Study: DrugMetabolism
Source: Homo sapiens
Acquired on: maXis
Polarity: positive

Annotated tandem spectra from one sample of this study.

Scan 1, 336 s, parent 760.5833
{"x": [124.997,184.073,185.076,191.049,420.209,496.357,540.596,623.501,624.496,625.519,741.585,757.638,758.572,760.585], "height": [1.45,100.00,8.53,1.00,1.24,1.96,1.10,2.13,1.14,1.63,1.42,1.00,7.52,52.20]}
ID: phosphatidylcholine; PC 34:1; C42H82NO8P; [M+H]+.

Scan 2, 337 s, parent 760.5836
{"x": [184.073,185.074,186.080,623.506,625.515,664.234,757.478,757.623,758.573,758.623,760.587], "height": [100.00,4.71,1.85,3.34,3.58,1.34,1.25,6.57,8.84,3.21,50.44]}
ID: PC 34:1, C42H82NO8P, [M+H]+; phosphatidylcholine by its class-specific fragments.

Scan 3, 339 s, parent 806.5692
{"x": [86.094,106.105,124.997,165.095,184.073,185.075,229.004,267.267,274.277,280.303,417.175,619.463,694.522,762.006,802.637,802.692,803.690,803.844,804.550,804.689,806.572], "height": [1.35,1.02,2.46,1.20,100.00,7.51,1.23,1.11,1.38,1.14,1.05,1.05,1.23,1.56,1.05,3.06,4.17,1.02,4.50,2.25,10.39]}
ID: phosphatidylcholine; PC 38:6; C46H80NO8P; [M+H]+.

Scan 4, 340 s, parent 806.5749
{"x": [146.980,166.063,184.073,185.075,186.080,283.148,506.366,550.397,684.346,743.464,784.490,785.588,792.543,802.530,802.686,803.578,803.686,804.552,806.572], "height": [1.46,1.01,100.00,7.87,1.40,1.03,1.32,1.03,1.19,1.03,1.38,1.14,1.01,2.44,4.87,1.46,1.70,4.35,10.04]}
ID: Likely formula C46H80NO8P ([M+H]+, ion C46H81NO8P+). Class: Glycerophospholipids.

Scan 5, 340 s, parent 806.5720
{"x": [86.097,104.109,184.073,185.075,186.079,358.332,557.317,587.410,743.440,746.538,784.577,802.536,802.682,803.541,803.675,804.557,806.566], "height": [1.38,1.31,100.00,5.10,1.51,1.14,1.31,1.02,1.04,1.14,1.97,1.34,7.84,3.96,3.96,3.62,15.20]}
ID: phosphatidylcholine; PC 38:6; C46H80NO8P; [M+H]+.

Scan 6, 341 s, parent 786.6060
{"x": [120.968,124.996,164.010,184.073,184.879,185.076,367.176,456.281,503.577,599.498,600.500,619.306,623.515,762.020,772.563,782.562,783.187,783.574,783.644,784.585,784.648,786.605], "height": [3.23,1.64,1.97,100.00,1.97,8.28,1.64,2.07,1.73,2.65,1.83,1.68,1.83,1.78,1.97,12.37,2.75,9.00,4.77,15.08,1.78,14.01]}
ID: The ion is C44H85NO8P+. Class: Glycerophospholipids.

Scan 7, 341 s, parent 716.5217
{"x": [184.073,204.107,220.857,264.242,265.180,276.249,281.266,285.081,285.257,443.170,445.295,445.329,454.282,457.275,475.677,575.499,576.507,577.508,587.505,642.305,647.782,716.516], "height": [67.33,8.35,5.86,8.00,4.62,5.86,5.51,4.97,6.57,5.15,6.04,5.68,6.93,4.97,4.62,100.00,50.78,13.32,4.97,7.10,5.68,6.75], "annotation": ["","","","","C16H25O3+","C15H34NO3+","","","C21H33+","","","","","","","C37H67O4+ (loss of C2H8NO4P)","C33H71NO4P+ (loss of C6H4O4)","","C38H67O4+ (loss of CH8NO4P)","","","C39H75NO8P+ (precursor)"]}
ID: The ion is C39H75NO8P+. Class: Glycerophospholipids.

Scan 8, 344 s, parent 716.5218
{"x": [90.976,121.102,155.069,177.169,184.073,198.050,253.146,327.078,340.988,341.207,361.341,371.178,381.312,494.012,575.502,575.641,576.502,577.514,625.502,671.450,673.167,716.520], "height": [4.54,5.23,5.10,5.10,18.74,5.37,5.23,4.82,5.10,5.10,5.51,5.10,5.37,5.92,100.00,4.68,46.14,7.57,4.68,4.82,5.10,19.56], "annotation": ["","C9H13+","C8H11O3+","","","C5H13NO5P+","","","","","","","","","C37H67O4+ (loss of C2H8NO4P)","","","C37H69O4+ (loss of C2H6NO4P)","","","","C39H75NO8P+ (precursor)"]}
ID: The ion is C39H75NO8P+.

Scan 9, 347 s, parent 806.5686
{"x": [86.095,146.981,184.073,185.077,186.078,329.243,597.494,619.467,620.474,623.514,625.517,743.468,744.461,745.474,749.500,802.540,803.540,804.544,806.572], "height": [1.13,2.33,100.00,7.56,1.51,1.78,2.34,7.48,4.42,1.17,1.78,4.99,4.21,1.90,1.51,12.96,17.58,8.13,33.18], "annotation": ["","","","","","","","C34H68O7P+ (loss of C12H13NO)","C37H67NO4P+ (loss of C9H14O4)","","","","","","","","","","C46H81NO8P+ (precursor)"]}
ID: Likely formula C46H80NO8P ([M+H]+, ion C46H81NO8P+). Class: Glycerophospholipids.

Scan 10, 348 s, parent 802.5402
{"x": [124.999,146.983,184.073,185.077,378.119,461.080,469.376,548.332,597.485,619.471,620.465,621.464,638.121,652.223,743.086,743.466,744.472,745.476,799.536,799.625,799.685,802.535], "height": [2.63,3.41,100.00,6.17,1.05,1.07,1.96,1.15,3.35,14.15,5.42,1.88,1.10,1.07,1.07,11.57,3.06,3.30,1.85,1.40,1.99,36.43], "annotation": ["","","","","","","","","","","","","","","","C41H69NaO8P+ (loss of C3H9N)","","","","","","C44H78NNaO8P+ (precursor)"]}
ID: The ion is C44H78NNaO8P+. Class: Glycerophospholipids.

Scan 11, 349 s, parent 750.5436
{"x": [120.089,184.074,269.233,292.295,312.156,361.273,362.278,364.264,385.278,387.292,390.272,391.287,423.317,484.283,510.289,608.520,609.528,610.527,746.508,747.517,748.506,750.542], "height": [6.95,9.78,13.38,10.17,7.21,100.00,27.42,20.20,18.27,14.79,34.50,10.94,7.85,9.65,7.08,10.94,45.68,28.44,7.98,24.96,8.37,41.19], "annotation": ["","","","","","C23H37O3+","","","","","C20H41NO4P+","","","C25H43NO6P+","","","","C37H73NO3P+ (loss of C6H4O4)","","","","C43H77NO7P+ (precursor)"]}
ID: The ion is C43H77NO7P+.

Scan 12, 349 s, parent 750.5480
{"x": [145.103,184.075,203.177,305.289,361.277,362.278,364.269,385.275,387.294,388.290,390.279,391.282,608.533,609.522,610.526,611.525,693.454,704.473,746.508,747.512,748.517,750.547], "height": [7.35,24.94,10.10,7.48,100.00,30.30,9.72,28.30,8.48,8.73,33.79,13.72,8.98,76.95,27.17,10.85,8.98,10.10,10.72,48.39,23.44,91.26], "annotation": ["","C12H10NO+","C15H23+","","","","","","","","","","","C41H69O3+ (loss of C2H8NO4P)","","","","","","","","C43H77NO7P+ (precursor)"]}
ID: The ion is C43H77NO7P+. Class: Glycerophospholipids.

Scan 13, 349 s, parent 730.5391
{"x": [166.159,184.074,202.170,230.204,267.284,362.152,362.265,363.275,365.288,387.343,399.257,479.277,643.072,655.154,664.132,672.191,685.437,693.133,694.154,707.971,727.512,730.534], "height": [4.79,100.00,4.79,5.74,3.95,3.95,4.19,5.14,4.31,5.02,4.67,5.02,3.95,3.95,8.97,4.07,6.22,10.17,5.50,4.07,4.79,28.47], "annotation": ["C11H20N+","","","","","","","","","C23H47O4+","","C23H44O8P+","","","","","","","","","","C40H77NO8P+ (precursor)"]}
ID: Level 3: PC 32:2 | C40H76NO8P | [M+H]+.

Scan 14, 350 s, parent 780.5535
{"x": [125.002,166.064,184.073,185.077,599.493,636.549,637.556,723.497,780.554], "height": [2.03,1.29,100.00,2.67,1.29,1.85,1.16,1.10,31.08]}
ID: Level 3: PC 36:5 | C44H78NO8P | [M+H]+.

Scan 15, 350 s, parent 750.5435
{"x": [121.101,173.131,184.074,197.111,203.186,204.184,209.119,305.283,361.273,362.279,364.258,385.276,387.292,390.276,484.290,485.291,609.526,610.530,703.470,747.512,748.527,750.545], "height": [12.38,6.03,11.74,5.61,7.51,6.24,6.24,8.68,100.00,22.85,18.41,18.41,29.20,54.30,6.77,8.68,63.18,20.63,6.14,25.61,11.22,75.15], "annotation": ["C9H13+","C13H17+","C12H10NO+","","","","","C21H37O+","C23H37O3+","","","","","","","","C41H69O3+ (loss of C2H8NO4P)","","","","","C43H77NO7P+ (precursor)"]}
ID: The ion is C43H77NO7P+.

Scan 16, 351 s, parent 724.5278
{"x": [119.085,123.118,131.085,145.101,184.072,203.182,266.283,269.226,279.270,287.243,330.274,361.274,362.280,364.263,365.272,438.298,484.283,485.286,583.512,584.513,685.430,724.528], "height": [2.54,2.85,2.69,2.45,5.33,5.54,2.30,2.39,7.12,2.12,2.60,100.00,25.44,46.22,6.09,3.88,5.81,2.60,22.60,6.12,3.54,30.62], "annotation": ["","","","","C5H15NO4P+","","","","","","","C23H37O3+","","","","","C25H43NO6P+","","C39H67O3+ (loss of C2H8NO4P)","","","C41H75NO7P+ (precursor)"]}
ID: The ion is C41H75NO7P+. Class: Glycerophospholipids.

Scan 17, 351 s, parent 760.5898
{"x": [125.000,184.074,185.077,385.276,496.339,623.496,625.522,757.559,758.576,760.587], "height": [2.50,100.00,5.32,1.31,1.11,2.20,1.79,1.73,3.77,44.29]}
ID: Likely formula C42H82NO8P ([M+H]+, ion C42H83NO8P+).

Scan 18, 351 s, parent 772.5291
{"x": [107.088,123.040,164.009,184.073,233.172,250.264,385.274,386.277,387.308,390.294,466.236,499.230,634.533,635.545,636.538,729.478,734.963,758.623,768.614,769.488,770.596,772.529], "height": [15.83,8.01,14.06,100.00,8.18,7.83,23.49,9.97,8.54,8.72,8.54,6.94,7.12,14.59,8.18,14.77,7.83,12.28,7.65,15.48,11.57,72.61], "annotation": ["","C5H8NaO2+","","","C12H25O4+","","C25H37O3+","","","","C24H37NO6P+","","","","","C41H71NaO7P+ (loss of C2H5N)","","","","","","C43H76NNaO7P+ (precursor)"]}
ID: The ion is C43H76NNaO7P+. This ion alone may not settle the call.

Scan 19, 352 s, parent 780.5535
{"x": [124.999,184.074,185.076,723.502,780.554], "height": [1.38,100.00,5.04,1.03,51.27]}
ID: Likely formula C44H78NO8P ([M+H]+, ion C44H79NO8P+). Class: Glycerophospholipids.

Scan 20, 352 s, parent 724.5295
{"x": [117.070,133.099,147.116,184.075,189.165,203.180,267.286,269.226,279.270,284.291,330.278,361.274,362.278,363.276,364.263,365.264,366.272,484.277,583.510,584.517,685.441,724.525], "height": [3.41,2.71,2.29,7.51,2.92,6.85,5.36,3.82,8.10,2.22,2.43,100.00,28.52,2.75,26.32,4.69,3.02,4.03,17.38,6.85,3.06,18.77], "annotation": ["","","","C12H10NO+","","C15H23+","","","C19H35O+","","","C23H37O3+","","","","","","C25H43NO6P+","C39H67O3+ (loss of C2H8NO4P)","","","C41H75NO7P+ (precursor)"]}
ID: The ion is C41H75NO7P+. Class: Glycerophospholipids.

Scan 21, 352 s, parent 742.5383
{"x": [140.008,164.010,184.074,203.179,265.259,306.279,313.273,329.200,463.218,575.980,597.531,598.490,599.495,600.512,601.521,602.523,603.519,605.490,704.464,739.494,740.519,742.539], "height": [4.43,13.20,31.27,8.98,5.32,11.64,9.64,5.21,6.87,5.54,4.43,5.54,17.63,15.64,100.00,47.12,10.20,5.21,5.87,5.32,8.65,21.51], "annotation": ["","C4H7NO4P+","","C15H23+","","C20H36NO+","C19H37O3+","","","","C37H74O3P+ (loss of C4H3NO5)","C35H69NO4P+ (loss of C6H8O4)","","","C39H69O4+ (loss of C2H8NO4P)","","","","","","","C41H77NO8P+ (precursor)"]}
ID: The ion is C41H77NO8P+. Class: Glycerophospholipids.

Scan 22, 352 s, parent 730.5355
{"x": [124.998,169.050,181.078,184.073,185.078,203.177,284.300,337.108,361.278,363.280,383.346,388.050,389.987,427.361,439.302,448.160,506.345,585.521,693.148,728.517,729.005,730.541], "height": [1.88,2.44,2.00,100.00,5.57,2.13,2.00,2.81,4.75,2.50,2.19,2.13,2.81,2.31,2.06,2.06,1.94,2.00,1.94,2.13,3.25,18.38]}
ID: [M+H]+ of PC 32:2, C40H76NO8P (rule-based lipid annotation).

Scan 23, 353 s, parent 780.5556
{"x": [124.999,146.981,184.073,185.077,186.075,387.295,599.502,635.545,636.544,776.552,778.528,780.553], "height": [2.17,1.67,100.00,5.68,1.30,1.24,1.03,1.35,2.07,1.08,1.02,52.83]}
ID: Fragments are those of a phosphatidylcholine. Mass fits PC 36:5, C44H78NO8P, as [M+H]+.

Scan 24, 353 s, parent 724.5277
{"x": [97.063,109.101,119.084,121.102,129.053,147.115,184.075,201.162,203.175,266.285,279.266,330.278,361.274,362.278,363.284,364.261,365.263,484.282,583.512,584.516,685.440,724.533], "height": [4.18,4.18,5.47,4.82,3.41,5.35,8.04,3.50,6.11,7.48,9.16,6.67,100.00,31.84,4.18,41.67,8.84,6.92,29.35,14.67,3.46,33.03], "annotation": ["C6H9O+","C8H13+","C9H11+","C9H13+","","C11H15+","C12H10NO+","","","C18H36N+","C19H35O+","C22H36NO+","C23H37O3+","","","","","C25H43NO6P+","","","","C41H75NO7P+ (precursor)"]}
ID: The ion is C41H75NO7P+.

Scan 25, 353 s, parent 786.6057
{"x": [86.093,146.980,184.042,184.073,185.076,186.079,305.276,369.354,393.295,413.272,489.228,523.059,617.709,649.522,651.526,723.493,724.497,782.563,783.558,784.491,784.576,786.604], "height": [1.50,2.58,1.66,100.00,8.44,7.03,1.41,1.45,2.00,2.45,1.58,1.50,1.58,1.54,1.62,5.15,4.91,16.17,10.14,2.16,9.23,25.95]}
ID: The ion is C44H85NO8P+.
